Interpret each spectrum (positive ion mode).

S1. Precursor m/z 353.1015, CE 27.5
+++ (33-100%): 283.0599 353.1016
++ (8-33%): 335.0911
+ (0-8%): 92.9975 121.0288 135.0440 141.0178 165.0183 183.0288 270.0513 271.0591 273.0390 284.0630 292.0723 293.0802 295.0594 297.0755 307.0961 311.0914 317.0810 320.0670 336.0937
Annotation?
The ion is C20H17O6+.
Annotated peaks: m/z 121.0288 C7H5O2+; m/z 165.0183 C8H5O4+ loss of C12H12O2; m/z 183.0288 C8H7O5+ loss of C12H10O; m/z 273.0390 C14H9O6+ loss of C6H8; m/z 283.0599 C16H11O5+ loss of C4H6O; m/z 295.0594 C17H11O5+ loss of C3H6O; m/z 297.0755 C17H13O5+ loss of C3H4O; m/z 307.0961 C19H15O4+ loss of CH2O2; m/z 335.0911 C20H15O5+ loss of H2O; m/z 353.1016 precursor

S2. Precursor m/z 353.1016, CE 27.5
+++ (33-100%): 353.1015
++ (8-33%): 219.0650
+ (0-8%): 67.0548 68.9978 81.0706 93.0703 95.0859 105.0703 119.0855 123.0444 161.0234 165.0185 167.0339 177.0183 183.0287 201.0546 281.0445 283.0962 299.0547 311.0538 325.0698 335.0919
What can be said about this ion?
The ion is C20H17O6+.
Annotated peaks: m/z 67.0548 C5H7+; m/z 68.9978 C3HO2+; m/z 81.0706 C6H9+; m/z 93.0703 C7H9+; m/z 105.0703 C8H9+; m/z 119.0855 C9H11+; m/z 123.0444 C7H7O2+; m/z 161.0234 C9H5O3+ loss of C11H12O3; m/z 165.0185 C8H5O4+ loss of C12H12O2; m/z 167.0339 C8H7O4+ loss of C12H10O2; m/z 177.0183 C9H5O4+ loss of C11H12O2; m/z 183.0287 C8H7O5+ loss of C12H10O; m/z 201.0546 C12H9O3+ loss of C8H8O3; m/z 219.0650 C12H11O4+ loss of C8H6O2; m/z 281.0445 C16H9O5+ loss of C4H8O; m/z 283.0962 C17H15O4+ loss of C3H2O2; m/z 299.0547 C16H11O6+ loss of C4H6; m/z 325.0698 C18H13O6+ loss of C2H4; m/z 335.0919 C20H15O5+ loss of H2O; m/z 353.1015 precursor

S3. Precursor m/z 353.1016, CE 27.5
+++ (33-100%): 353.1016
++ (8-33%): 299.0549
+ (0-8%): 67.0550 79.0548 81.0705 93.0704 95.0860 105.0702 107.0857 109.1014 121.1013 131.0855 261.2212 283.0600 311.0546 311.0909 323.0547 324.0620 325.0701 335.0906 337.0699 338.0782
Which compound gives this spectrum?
The ion is C20H17O6+.
Annotated peaks: m/z 67.0550 C5H7+; m/z 79.0548 C6H7+; m/z 81.0705 C6H9+; m/z 93.0704 C7H9+; m/z 105.0702 C8H9+; m/z 107.0857 C8H11+; m/z 131.0855 C10H11+; m/z 283.0600 C16H11O5+ loss of C4H6O; m/z 299.0549 C16H11O6+ loss of C4H6; m/z 311.0546 C17H11O6+ loss of C3H6; m/z 311.0909 C18H15O5+ loss of C2H2O; m/z 323.0547 C18H11O6+ loss of C2H6; m/z 324.0620 C18H12O6+•; m/z 325.0701 C18H13O6+ loss of C2H4; m/z 335.0906 C20H15O5+ loss of H2O; m/z 337.0699 C19H13O6+ loss of CH4; m/z 338.0782 C19H14O6+•; m/z 353.1016 precursor

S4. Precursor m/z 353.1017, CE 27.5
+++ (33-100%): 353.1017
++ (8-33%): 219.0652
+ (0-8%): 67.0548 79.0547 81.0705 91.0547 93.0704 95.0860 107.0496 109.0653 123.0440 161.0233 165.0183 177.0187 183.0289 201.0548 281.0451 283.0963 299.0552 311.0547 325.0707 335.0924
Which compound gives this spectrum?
The ion is C20H17O6+.
Annotated peaks: m/z 67.0548 C5H7+; m/z 79.0547 C6H7+; m/z 81.0705 C6H9+; m/z 91.0547 C7H7+; m/z 93.0704 C7H9+; m/z 107.0496 C7H7O+; m/z 109.0653 C7H9O+; m/z 123.0440 C7H7O2+; m/z 161.0233 C9H5O3+ loss of C11H12O3; m/z 165.0183 C8H5O4+ loss of C12H12O2; m/z 177.0187 C9H5O4+ loss of C11H12O2; m/z 183.0289 C8H7O5+ loss of C12H10O; m/z 201.0548 C12H9O3+ loss of C8H8O3; m/z 219.0652 C12H11O4+ loss of C8H6O2; m/z 281.0451 C16H9O5+ loss of C4H8O; m/z 283.0963 C17H15O4+ loss of C3H2O2; m/z 299.0552 C16H11O6+ loss of C4H6; m/z 311.0547 C17H11O6+ loss of C3H6; m/z 325.0707 C18H13O6+ loss of C2H4; m/z 335.0924 C20H15O5+ loss of H2O; m/z 353.1017 precursor

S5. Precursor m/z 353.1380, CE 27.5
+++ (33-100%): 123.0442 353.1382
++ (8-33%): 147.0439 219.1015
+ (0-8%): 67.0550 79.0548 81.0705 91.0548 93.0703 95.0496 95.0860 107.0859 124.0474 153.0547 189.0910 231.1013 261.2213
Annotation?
The ion is C21H21O5+.
Annotated peaks: m/z 67.0550 C5H7+; m/z 81.0705 C6H9+; m/z 95.0496 C6H7O+; m/z 123.0442 C7H7O2+; m/z 147.0439 C9H7O2+; m/z 153.0547 C8H9O3+; m/z 219.1015 C13H15O3+ loss of C8H6O2; m/z 231.1013 C14H15O3+ loss of C7H6O2; m/z 353.1382 precursor
Possible structures for C21H20O5 [M+H]+ (probability): COc1c2c(cc3c1C1Oc4cc(O)ccc4C1CO3)OC(C)(C)C=C2, p=0.06; Neorauflavene, COc1c2c(cc3c1C=CC(C)(C)O3)OCC(c1ccc(O)cc1O)=C2, p=0.05; something else, p=0.89

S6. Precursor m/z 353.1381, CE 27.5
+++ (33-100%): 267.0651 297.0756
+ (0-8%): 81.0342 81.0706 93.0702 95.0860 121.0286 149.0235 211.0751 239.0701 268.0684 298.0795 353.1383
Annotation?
The ion is C21H21O5+.
Annotated peaks: m/z 121.0286 C7H5O2+; m/z 267.0651 C16H11O4+ loss of C5H10O; m/z 297.0756 C17H13O5+ loss of C4H8; m/z 353.1383 precursor

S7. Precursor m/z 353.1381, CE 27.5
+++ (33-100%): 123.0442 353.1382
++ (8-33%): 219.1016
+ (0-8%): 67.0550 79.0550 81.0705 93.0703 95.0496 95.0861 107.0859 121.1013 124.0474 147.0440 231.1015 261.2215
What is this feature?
The ion is C21H21O5+.
Annotated peaks: m/z 67.0550 C5H7+; m/z 81.0705 C6H9+; m/z 95.0496 C6H7O+; m/z 123.0442 C7H7O2+; m/z 147.0440 C9H7O2+; m/z 219.1016 C13H15O3+ loss of C8H6O2; m/z 231.1015 C14H15O3+ loss of C7H6O2; m/z 353.1382 precursor
Possible structures for C21H20O5 [M+H]+ (probability): COc1c2c(cc3c1C1Oc4cc(O)ccc4C1CO3)OC(C)(C)C=C2, p=0.06; Neorauflavene, COc1c2c(cc3c1C=CC(C)(C)O3)OCC(c1ccc(O)cc1O)=C2, p=0.05; something else, p=0.89

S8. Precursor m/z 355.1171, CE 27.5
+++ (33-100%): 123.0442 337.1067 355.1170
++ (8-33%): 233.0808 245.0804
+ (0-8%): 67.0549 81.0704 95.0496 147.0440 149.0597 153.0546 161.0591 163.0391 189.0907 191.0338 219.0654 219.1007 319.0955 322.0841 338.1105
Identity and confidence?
The ion is C20H19O6+.
Annotated peaks: m/z 67.0549 C5H7+; m/z 95.0496 C6H7O+; m/z 123.0442 C7H7O2+; m/z 153.0546 C8H9O3+; m/z 233.0808 C13H13O4+ loss of C7H6O2; m/z 245.0804 C14H13O4+ loss of C6H6O2; m/z 337.1067 C20H17O5+ loss of H2O; m/z 355.1170 precursor

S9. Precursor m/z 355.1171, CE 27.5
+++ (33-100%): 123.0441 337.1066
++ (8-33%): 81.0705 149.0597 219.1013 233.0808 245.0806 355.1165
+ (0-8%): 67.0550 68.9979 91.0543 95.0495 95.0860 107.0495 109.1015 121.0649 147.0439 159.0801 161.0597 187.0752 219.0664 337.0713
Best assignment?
The ion is C20H19O6+.
Annotated peaks: m/z 67.0550 C5H7+; m/z 81.0705 C6H9+; m/z 95.0495 C6H7O+; m/z 123.0441 C7H7O2+; m/z 149.0597 C9H9O2+; m/z 219.1013 C13H15O3+ loss of C7H4O3; m/z 233.0808 C13H13O4+ loss of C7H6O2; m/z 245.0806 C14H13O4+ loss of C6H6O2; m/z 337.1066 C20H17O5+ loss of H2O; m/z 355.1165 precursor

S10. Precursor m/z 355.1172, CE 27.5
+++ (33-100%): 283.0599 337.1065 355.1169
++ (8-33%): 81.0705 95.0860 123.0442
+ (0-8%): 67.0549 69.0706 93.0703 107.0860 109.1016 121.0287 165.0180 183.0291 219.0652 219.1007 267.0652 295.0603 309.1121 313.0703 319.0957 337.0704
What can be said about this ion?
The ion is C20H19O6+.
Annotated peaks: m/z 67.0549 C5H7+; m/z 69.0706 C5H9+; m/z 81.0705 C6H9+; m/z 93.0703 C7H9+; m/z 95.0860 C7H11+; m/z 107.0860 C8H11+; m/z 109.1016 C8H13+; m/z 121.0287 C7H5O2+; m/z 123.0442 C7H7O2+; m/z 165.0180 C8H5O4+ loss of C12H14O2; m/z 183.0291 C8H7O5+ loss of C12H12O; m/z 219.0652 C12H11O4+ loss of C8H8O2; m/z 267.0652 C16H11O4+ loss of C4H8O2; m/z 283.0599 C16H11O5+ loss of C4H8O; m/z 295.0603 C17H11O5+ loss of C3H8O; m/z 309.1121 C19H17O4+ loss of CH2O2; m/z 313.0703 C17H13O6+ loss of C3H6; m/z 319.0957 C20H15O4+ loss of 2 H2O; m/z 337.1065 C20H17O5+ loss of H2O; m/z 355.1169 precursor

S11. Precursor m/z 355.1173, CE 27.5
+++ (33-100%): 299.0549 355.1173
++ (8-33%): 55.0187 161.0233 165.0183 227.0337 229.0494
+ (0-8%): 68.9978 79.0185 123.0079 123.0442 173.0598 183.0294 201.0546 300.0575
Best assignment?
Likely formula C20H18O6 ([M+H]+, ion C20H19O6+). Likely class: Isoflavonoids.
Annotated peaks: m/z 55.0187 C3H3O+; m/z 123.0442 C7H7O2+; m/z 161.0233 C9H5O3+ loss of C11H14O3; m/z 165.0183 C8H5O4+ loss of C12H14O2; m/z 201.0546 C12H9O3+ loss of C8H10O3; m/z 227.0337 C13H7O4+ loss of C7H12O2; m/z 229.0494 C13H9O4+ loss of C7H10O2; m/z 299.0549 C16H11O6+ loss of C4H8; m/z 355.1173 precursor
Possible structures for C20H18O6 [M+H]+ (probability): Luteone, CC(C)=CCc1c(O)cc2occ(-c3ccc(O)cc3O)c(=O)c2c1O, p=0.19; 2,3-Dehydrokievitone, CC(C)=CCc1c(O)cc(O)c2c(=O)c(-c3ccc(O)cc3O)coc12, p=0.18; something else, p=0.63

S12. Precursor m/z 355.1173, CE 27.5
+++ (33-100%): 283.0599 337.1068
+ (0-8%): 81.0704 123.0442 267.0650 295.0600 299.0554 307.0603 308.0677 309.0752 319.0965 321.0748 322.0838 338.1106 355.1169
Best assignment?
The ion is C20H19O6+.
Annotated peaks: m/z 123.0442 C7H7O2+; m/z 267.0650 C16H11O4+ loss of C4H8O2; m/z 283.0599 C16H11O5+ loss of C4H8O; m/z 295.0600 C17H11O5+ loss of C3H8O; m/z 307.0603 C18H11O5+ loss of C2H8O; m/z 319.0965 C20H15O4+ loss of 2 H2O; m/z 337.1068 C20H17O5+ loss of H2O; m/z 355.1169 precursor

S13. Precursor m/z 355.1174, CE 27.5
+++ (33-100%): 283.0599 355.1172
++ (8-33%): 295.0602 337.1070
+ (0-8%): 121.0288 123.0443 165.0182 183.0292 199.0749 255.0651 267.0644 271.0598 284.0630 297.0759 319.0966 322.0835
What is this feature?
The ion is C20H19O6+.
Annotated peaks: m/z 165.0182 C8H5O4+ loss of C12H14O2; m/z 255.0651 C15H11O4+ loss of C5H8O2; m/z 267.0644 C16H11O4+ loss of C4H8O2; m/z 283.0599 C16H11O5+ loss of C4H8O; m/z 295.0602 C17H11O5+ loss of C3H8O; m/z 337.1070 C20H17O5+ loss of H2O; m/z 355.1172 precursor

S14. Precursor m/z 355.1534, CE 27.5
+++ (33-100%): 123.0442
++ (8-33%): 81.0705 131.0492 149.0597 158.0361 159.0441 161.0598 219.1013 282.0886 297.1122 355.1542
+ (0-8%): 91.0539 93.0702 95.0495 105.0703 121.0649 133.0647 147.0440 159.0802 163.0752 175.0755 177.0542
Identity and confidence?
The ion is C21H23O5+.
Annotated peaks: m/z 81.0705 C6H9+; m/z 91.0539 C7H7+; m/z 93.0702 C7H9+; m/z 95.0495 C6H7O+; m/z 105.0703 C8H9+; m/z 121.0649 C8H9O+; m/z 123.0442 C7H7O2+; m/z 131.0492 C9H7O+; m/z 133.0647 C9H9O+; m/z 147.0440 C9H7O2+; m/z 149.0597 C9H9O2+; m/z 158.0361 C10H6O2+•; m/z 159.0441 C10H7O2+ loss of C11H16O3; m/z 159.0802 C11H11O+ loss of C10H12O4; m/z 161.0598 C10H9O2+ loss of C11H14O3; m/z 163.0752 C10H11O2+ loss of C11H12O3; m/z 175.0755 C11H11O2+ loss of C10H12O3; m/z 177.0542 C10H9O3+ loss of C11H14O2; m/z 219.1013 C13H15O3+ loss of C8H8O2; m/z 282.0886 C17H14O4+•; m/z 297.1122 C18H17O4+ loss of C3H6O; m/z 355.1542 precursor

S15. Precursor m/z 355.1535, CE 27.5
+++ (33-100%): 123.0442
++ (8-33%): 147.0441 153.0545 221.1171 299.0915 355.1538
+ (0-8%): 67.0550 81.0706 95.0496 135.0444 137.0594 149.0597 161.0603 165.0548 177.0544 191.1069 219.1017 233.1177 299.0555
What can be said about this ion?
Likely formula C21H22O5 ([M+H]+, ion C21H23O5+).
Annotated peaks: m/z 67.0550 C5H7+; m/z 95.0496 C6H7O+; m/z 123.0442 C7H7O2+; m/z 147.0441 C9H7O2+; m/z 149.0597 C9H9O2+; m/z 153.0545 C8H9O3+; m/z 177.0544 C10H9O3+ loss of C11H14O2; m/z 221.1171 C13H17O3+ loss of C8H6O2; m/z 299.0915 C17H15O5+ loss of C4H8; m/z 355.1538 precursor
Possible structures for C21H22O5 [M+H]+ (probability): Dehydroglyasperin C, COc1c2c(cc(O)c1CC=C(C)C)OCC(c1ccc(O)cc1O)=C2, p=0.09; Edudiol, COc1c(CC=C(C)C)c(O)cc2c1C1Oc3cc(O)ccc3C1CO2, p=0.08; COc1c2c(cc3c1C1Oc4cc(O)ccc4C1CO3)OC(C)(C)CC2 (in silico), p=0.04; something else, p=0.79

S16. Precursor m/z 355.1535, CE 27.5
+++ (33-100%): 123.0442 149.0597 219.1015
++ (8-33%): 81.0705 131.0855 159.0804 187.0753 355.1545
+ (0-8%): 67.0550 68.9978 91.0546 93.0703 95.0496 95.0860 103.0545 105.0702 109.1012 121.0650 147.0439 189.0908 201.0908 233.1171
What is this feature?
The ion is C21H23O5+. Likely class: Isoflavonoids.
Annotated peaks: m/z 67.0550 C5H7+; m/z 68.9978 C3HO2+; m/z 81.0705 C6H9+; m/z 91.0546 C7H7+; m/z 93.0703 C7H9+; m/z 95.0496 C6H7O+; m/z 95.0860 C7H11+; m/z 121.0650 C8H9O+; m/z 123.0442 C7H7O2+; m/z 131.0855 C10H11+; m/z 147.0439 C9H7O2+; m/z 149.0597 C9H9O2+; m/z 159.0804 C11H11O+ loss of C10H12O4; m/z 187.0753 C12H11O2+ loss of C9H12O3; m/z 201.0908 C13H13O2+ loss of C8H10O3; m/z 219.1015 C13H15O3+ loss of C8H8O2; m/z 233.1171 C14H17O3+ loss of C7H6O2; m/z 355.1545 precursor

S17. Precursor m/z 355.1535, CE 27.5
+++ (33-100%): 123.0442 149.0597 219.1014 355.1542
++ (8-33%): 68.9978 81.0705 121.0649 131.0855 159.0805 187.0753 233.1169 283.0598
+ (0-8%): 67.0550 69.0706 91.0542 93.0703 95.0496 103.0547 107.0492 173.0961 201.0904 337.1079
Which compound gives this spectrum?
The ion is C21H23O5+. Likely class: Isoflavonoids.
Annotated peaks: m/z 67.0550 C5H7+; m/z 68.9978 C3HO2+; m/z 69.0706 C5H9+; m/z 81.0705 C6H9+; m/z 91.0542 C7H7+; m/z 93.0703 C7H9+; m/z 95.0496 C6H7O+; m/z 103.0547 C8H7+; m/z 107.0492 C7H7O+; m/z 121.0649 C8H9O+; m/z 123.0442 C7H7O2+; m/z 131.0855 C10H11+; m/z 149.0597 C9H9O2+; m/z 159.0805 C11H11O+ loss of C10H12O4; m/z 173.0961 C12H13O+ loss of C9H10O4; m/z 187.0753 C12H11O2+ loss of C9H12O3; m/z 201.0904 C13H13O2+ loss of C8H10O3; m/z 219.1014 C13H15O3+ loss of C8H8O2; m/z 233.1169 C14H17O3+ loss of C7H6O2; m/z 283.0598 C16H11O5+ loss of C5H12; m/z 355.1542 precursor

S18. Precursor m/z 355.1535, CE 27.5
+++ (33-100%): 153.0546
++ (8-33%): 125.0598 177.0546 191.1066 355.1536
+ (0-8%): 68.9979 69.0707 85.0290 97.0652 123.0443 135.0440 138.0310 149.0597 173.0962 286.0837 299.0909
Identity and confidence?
The ion is C21H23O5+. Likely class: Isoflavonoids.
Annotated peaks: m/z 69.0707 C5H9+; m/z 123.0443 C7H7O2+; m/z 125.0598 C7H9O2+; m/z 149.0597 C9H9O2+; m/z 153.0546 C8H9O3+; m/z 177.0546 C10H9O3+ loss of C11H14O2; m/z 191.1066 C12H15O2+ loss of C9H8O3; m/z 355.1536 precursor

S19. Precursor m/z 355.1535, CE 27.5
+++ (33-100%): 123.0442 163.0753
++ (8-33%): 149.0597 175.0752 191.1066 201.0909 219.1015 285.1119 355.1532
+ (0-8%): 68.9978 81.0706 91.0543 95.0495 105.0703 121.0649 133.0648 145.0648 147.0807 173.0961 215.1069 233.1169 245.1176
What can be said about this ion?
The ion is C21H23O5+.
Annotated peaks: m/z 81.0706 C6H9+; m/z 91.0543 C7H7+; m/z 95.0495 C6H7O+; m/z 105.0703 C8H9+; m/z 121.0649 C8H9O+; m/z 123.0442 C7H7O2+; m/z 145.0648 C10H9O+; m/z 149.0597 C9H9O2+; m/z 163.0753 C10H11O2+ loss of C11H12O3; m/z 175.0752 C11H11O2+ loss of C10H12O3; m/z 191.1066 C12H15O2+ loss of C9H8O3; m/z 201.0909 C13H13O2+ loss of C8H10O3; m/z 219.1015 C13H15O3+ loss of C8H8O2; m/z 233.1169 C14H17O3+ loss of C7H6O2; m/z 245.1176 C15H17O3+ loss of C6H6O2; m/z 285.1119 C17H17O4+ loss of C4H6O; m/z 355.1532 precursor

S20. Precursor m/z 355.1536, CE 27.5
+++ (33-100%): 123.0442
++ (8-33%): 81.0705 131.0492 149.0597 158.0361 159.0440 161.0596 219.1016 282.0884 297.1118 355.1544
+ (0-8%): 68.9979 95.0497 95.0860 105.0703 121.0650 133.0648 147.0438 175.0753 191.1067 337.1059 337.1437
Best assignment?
The ion is C21H23O5+.
Annotated peaks: m/z 68.9979 C3HO2+; m/z 81.0705 C6H9+; m/z 95.0497 C6H7O+; m/z 95.0860 C7H11+; m/z 105.0703 C8H9+; m/z 121.0650 C8H9O+; m/z 123.0442 C7H7O2+; m/z 131.0492 C9H7O+; m/z 133.0648 C9H9O+; m/z 147.0438 C9H7O2+; m/z 149.0597 C9H9O2+; m/z 159.0440 C10H7O2+ loss of C11H16O3; m/z 161.0596 C10H9O2+ loss of C11H14O3; m/z 175.0753 C11H11O2+ loss of C10H12O3; m/z 191.1067 C12H15O2+ loss of C9H8O3; m/z 219.1016 C13H15O3+ loss of C8H8O2; m/z 282.0884 C17H14O4+•; m/z 297.1118 C18H17O4+ loss of C3H6O; m/z 337.1437 C21H21O4+ loss of H2O; m/z 355.1544 precursor

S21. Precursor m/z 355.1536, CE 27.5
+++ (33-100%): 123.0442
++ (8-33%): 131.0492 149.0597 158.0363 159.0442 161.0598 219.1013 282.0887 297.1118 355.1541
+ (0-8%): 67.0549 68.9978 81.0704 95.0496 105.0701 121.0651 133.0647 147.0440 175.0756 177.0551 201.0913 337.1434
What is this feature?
The ion is C21H23O5+.
Annotated peaks: m/z 67.0549 C5H7+; m/z 68.9978 C3HO2+; m/z 81.0704 C6H9+; m/z 95.0496 C6H7O+; m/z 105.0701 C8H9+; m/z 121.0651 C8H9O+; m/z 123.0442 C7H7O2+; m/z 131.0492 C9H7O+; m/z 133.0647 C9H9O+; m/z 147.0440 C9H7O2+; m/z 149.0597 C9H9O2+; m/z 159.0442 C10H7O2+ loss of C11H16O3; m/z 161.0598 C10H9O2+ loss of C11H14O3; m/z 175.0756 C11H11O2+ loss of C10H12O3; m/z 177.0551 C10H9O3+ loss of C11H14O2; m/z 201.0913 C13H13O2+ loss of C8H10O3; m/z 219.1013 C13H15O3+ loss of C8H8O2; m/z 282.0887 C17H14O4+•; m/z 297.1118 C18H17O4+ loss of C3H6O; m/z 337.1434 C21H21O4+ loss of H2O; m/z 355.1541 precursor

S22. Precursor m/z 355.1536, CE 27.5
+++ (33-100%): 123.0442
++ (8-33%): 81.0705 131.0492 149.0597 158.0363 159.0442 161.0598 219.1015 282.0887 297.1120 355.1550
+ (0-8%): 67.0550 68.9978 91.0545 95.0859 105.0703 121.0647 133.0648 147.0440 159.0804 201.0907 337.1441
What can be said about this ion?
The ion is C21H23O5+.
Annotated peaks: m/z 67.0550 C5H7+; m/z 68.9978 C3HO2+; m/z 81.0705 C6H9+; m/z 91.0545 C7H7+; m/z 95.0859 C7H11+; m/z 105.0703 C8H9+; m/z 121.0647 C8H9O+; m/z 123.0442 C7H7O2+; m/z 131.0492 C9H7O+; m/z 133.0648 C9H9O+; m/z 147.0440 C9H7O2+; m/z 149.0597 C9H9O2+; m/z 158.0363 C10H6O2+•; m/z 159.0442 C10H7O2+ loss of C11H16O3; m/z 159.0804 C11H11O+ loss of C10H12O4; m/z 161.0598 C10H9O2+ loss of C11H14O3; m/z 201.0907 C13H13O2+ loss of C8H10O3; m/z 219.1015 C13H15O3+ loss of C8H8O2; m/z 282.0887 C17H14O4+•; m/z 297.1120 C18H17O4+ loss of C3H6O; m/z 337.1441 C21H21O4+ loss of H2O; m/z 355.1550 precursor

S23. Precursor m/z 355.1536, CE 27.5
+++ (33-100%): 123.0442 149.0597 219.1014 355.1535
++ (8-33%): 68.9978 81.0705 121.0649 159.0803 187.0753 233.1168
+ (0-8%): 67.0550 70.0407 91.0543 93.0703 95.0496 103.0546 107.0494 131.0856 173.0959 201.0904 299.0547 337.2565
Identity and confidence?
The ion is C21H23O5+.
Annotated peaks: m/z 67.0550 C5H7+; m/z 68.9978 C3HO2+; m/z 81.0705 C6H9+; m/z 91.0543 C7H7+; m/z 93.0703 C7H9+; m/z 95.0496 C6H7O+; m/z 103.0546 C8H7+; m/z 121.0649 C8H9O+; m/z 123.0442 C7H7O2+; m/z 131.0856 C10H11+; m/z 149.0597 C9H9O2+; m/z 159.0803 C11H11O+ loss of C10H12O4; m/z 173.0959 C12H13O+ loss of C9H10O4; m/z 187.0753 C12H11O2+ loss of C9H12O3; m/z 201.0904 C13H13O2+ loss of C8H10O3; m/z 219.1014 C13H15O3+ loss of C8H8O2; m/z 233.1168 C14H17O3+ loss of C7H6O2; m/z 355.1535 precursor

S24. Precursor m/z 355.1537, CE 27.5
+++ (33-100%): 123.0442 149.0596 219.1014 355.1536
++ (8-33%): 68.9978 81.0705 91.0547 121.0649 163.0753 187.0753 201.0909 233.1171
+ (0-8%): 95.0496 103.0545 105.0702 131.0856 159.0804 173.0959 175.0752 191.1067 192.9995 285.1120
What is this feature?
The ion is C21H23O5+. Likely class: Isoflavonoids.
Annotated peaks: m/z 68.9978 C3HO2+; m/z 81.0705 C6H9+; m/z 91.0547 C7H7+; m/z 95.0496 C6H7O+; m/z 103.0545 C8H7+; m/z 105.0702 C8H9+; m/z 121.0649 C8H9O+; m/z 123.0442 C7H7O2+; m/z 131.0856 C10H11+; m/z 149.0596 C9H9O2+; m/z 159.0804 C11H11O+ loss of C10H12O4; m/z 163.0753 C10H11O2+ loss of C11H12O3; m/z 173.0959 C12H13O+ loss of C9H10O4; m/z 175.0752 C11H11O2+ loss of C10H12O3; m/z 187.0753 C12H11O2+ loss of C9H12O3; m/z 191.1067 C12H15O2+ loss of C9H8O3; m/z 201.0909 C13H13O2+ loss of C8H10O3; m/z 219.1014 C13H15O3+ loss of C8H8O2; m/z 233.1171 C14H17O3+ loss of C7H6O2; m/z 285.1120 C17H17O4+ loss of C4H6O; m/z 355.1536 precursor

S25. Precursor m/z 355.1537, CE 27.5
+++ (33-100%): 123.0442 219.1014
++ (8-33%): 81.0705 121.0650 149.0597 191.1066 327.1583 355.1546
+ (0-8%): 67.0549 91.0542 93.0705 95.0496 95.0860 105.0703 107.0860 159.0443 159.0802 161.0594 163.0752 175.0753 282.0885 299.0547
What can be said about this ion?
The ion is C21H23O5+.
Annotated peaks: m/z 67.0549 C5H7+; m/z 81.0705 C6H9+; m/z 91.0542 C7H7+; m/z 93.0705 C7H9+; m/z 95.0496 C6H7O+; m/z 95.0860 C7H11+; m/z 105.0703 C8H9+; m/z 107.0860 C8H11+; m/z 121.0650 C8H9O+; m/z 123.0442 C7H7O2+; m/z 149.0597 C9H9O2+; m/z 159.0443 C10H7O2+ loss of C11H16O3; m/z 159.0802 C11H11O+ loss of C10H12O4; m/z 161.0594 C10H9O2+ loss of C11H14O3; m/z 163.0752 C10H11O2+ loss of C11H12O3; m/z 175.0753 C11H11O2+ loss of C10H12O3; m/z 191.1066 C12H15O2+ loss of C9H8O3; m/z 219.1014 C13H15O3+ loss of C8H8O2; m/z 327.1583 C20H23O4+ loss of CO; m/z 355.1546 precursor

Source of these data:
Source given for the study: Ormosia hosiei
Mass spectrometer: Q Exactive
Study: Reference metabolome of Ormosia hosiei, several tissues, redundant spectra removed
